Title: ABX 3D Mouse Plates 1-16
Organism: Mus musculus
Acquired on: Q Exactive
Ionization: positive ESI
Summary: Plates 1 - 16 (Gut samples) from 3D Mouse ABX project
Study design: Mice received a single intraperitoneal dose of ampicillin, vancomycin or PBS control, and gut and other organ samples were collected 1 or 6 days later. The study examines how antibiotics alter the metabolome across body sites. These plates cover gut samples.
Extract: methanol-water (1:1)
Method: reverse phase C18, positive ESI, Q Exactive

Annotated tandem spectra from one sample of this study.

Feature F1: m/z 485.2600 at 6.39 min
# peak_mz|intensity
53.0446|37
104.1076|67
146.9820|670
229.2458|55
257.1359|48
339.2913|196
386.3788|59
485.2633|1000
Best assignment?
Unknown.

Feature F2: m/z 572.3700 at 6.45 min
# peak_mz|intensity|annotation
60.0812|46|C3H10N+
72.0812|24|
86.0966|249|C5H12N+
104.1071|687|C5H14NO+
125.0003|46|C2H6O4P+
146.9817|32|
177.7942|21|
184.0735|1000|C5H15NO4P+
251.8762|22|
344.1959|21|
548.9139|22|
Best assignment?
[M+H]+ of LPC 22:4, C30H54NO7P. Confidence 0.95.

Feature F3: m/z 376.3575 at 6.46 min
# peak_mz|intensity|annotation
53.9672|32|
58.0657|383|C3H8N+
69.0704|30|C5H9+
72.0810|56|C4H10N+
91.0543|483|C7H7+
104.1079|43|C5H14NO+
212.1689|36|
376.3576|1000|C25H46NO+ precursor
What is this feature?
Ion C25H46NO+, likely [M]+ of C25H46NO; structure open. Likely class: Benzene and substituted derivatives. Confidence 0.79.
Structure candidates for C25H46NO [M]+, most likely first: benzyl-dimethyl-(2-tetradecoxyethyl)azanium, CCCCCCCCCCCCCCOCC[N+](C)(C)Cc1ccccc1, p=10%; CCCCCCCCCCCCCOCCC[N+](C)(C)Cc1ccccc1 (in silico), p=3%; other, p=87%

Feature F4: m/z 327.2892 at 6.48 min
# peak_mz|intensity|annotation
55.0546|64|C4H7+
57.0704|421|C4H9+
67.0547|87|C5H7+
71.0859|343|C5H11+
81.0701|81|C6H9+
83.0856|86|C6H11+
85.1014|108|C6H13+
95.0161|101|
95.0857|243|C7H11+
97.1011|68|C7H13+
104.1070|72|
109.1017|79|C8H13+
120.8458|61|
327.2891|1000|C20H39O3+ precursor
Best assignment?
Ion formula C20H39O3+; adduct and structure open. Likely class: Glycerolipids. Confidence 1.00.

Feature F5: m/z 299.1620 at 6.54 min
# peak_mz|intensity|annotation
55.0547|327|C4H7+
57.0704|1000|C4H9+ from *CCCC
59.0496|76|C3H7O+
73.0779|76|
83.0858|388|C6H11+
101.0962|412|C6H13O+ from *CCOCCCC
104.1079|89|
125.9020|83|
143.0108|143|C2H8O5P+ (C10H20O lost)
197.9847|122|
199.0741|678|C6H16O5P+ from *OP(=O)(O)OCCOCCCC
205.0927|91|
221.1532|96|
What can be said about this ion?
C12H27O6P, seen as [M+H]+. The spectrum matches Bis(2-butoxyethyl) hydrogen phosphate, CCCCOCCOP(=O)(O)OCCOCCCC (MSI level 2).

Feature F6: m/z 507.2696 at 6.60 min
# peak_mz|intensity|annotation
57.0704|138|C4H9+
62.0605|138|
67.0546|71|C5H7+
71.0860|129|C5H11+
81.0700|93|C6H9+
95.0858|195|C7H11+
104.1071|421|
176.9926|515|C3H7NaO5P+
184.0744|70|
195.0031|1000|C3H9NaO6P+
313.2736|509|C19H37O3+ (C3H8NaO6P lost)
365.3039|283|C21H42NaO3+ (CH3O6P lost)
415.2244|167|C21H36O6P+ (CH9NaO3 lost)
507.2700|549|C22H45NaO9P+ precursor
Best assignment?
[M+Na]+ of LPG 16:0, C22H45O9P. Confidence 0.93.

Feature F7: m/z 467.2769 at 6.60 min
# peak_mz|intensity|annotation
57.0340|54|C3H5O+
57.0705|313|C4H9+
71.0859|211|C5H11+
81.0701|127|C6H9+
83.0857|99|C6H11+
85.1014|168|C6H13+
95.0857|198|C7H11+
98.9844|154|H4O4P+
109.1013|103|C8H13+
155.0107|554|C3H8O5P+
313.2738|1000|C19H37O3+ (C3H7O5P lost)
314.2777|126|
327.2899|178|C20H39O3+ (C2H5O5P lost)
449.2668|108|C22H42O7P+ (H2O lost)
What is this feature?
Tentative composition C22H44O8P+. Likely class: Glycerophospholipids. Confidence 0.68.

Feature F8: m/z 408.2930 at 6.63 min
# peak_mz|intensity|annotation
69.0701|334|C5H9+
81.0701|1000|C6H9+
93.0701|270|C7H9+
95.0855|560|C7H11+
105.0700|78|C8H9+
107.0856|220|C8H11+
109.1013|545|C8H13+
119.0165|183|C4H7O2S+
121.1012|355|C9H13+
123.1170|208|C9H15+
135.1168|197|C10H15+
136.0429|766|C4H10NO2S+
149.1328|292|C11H17+
163.1487|177|C12H19+
What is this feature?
Ion C24H42NO2S+, likely [M+H]+ of C24H41NO2S; structure open. Likely class: Prenol lipids. Confidence 0.98.
Structure candidates for C24H41NO2S [M+H]+, most likely first: COC(=O)C(N)CSCC=C(C)CCC=C(C)CCC=C(C)CCC=C(C)C, p=37%; COC(=O)C(CS)NCC=C(C)CCC=C(C)CCC=C(C)CCC=C(C)C, p=4%; COC(=O)C(N)CSC(C=C(C)CCC=C(C)C)CC=C(C)CCC=C(C)C, p=3%; other, p=56%
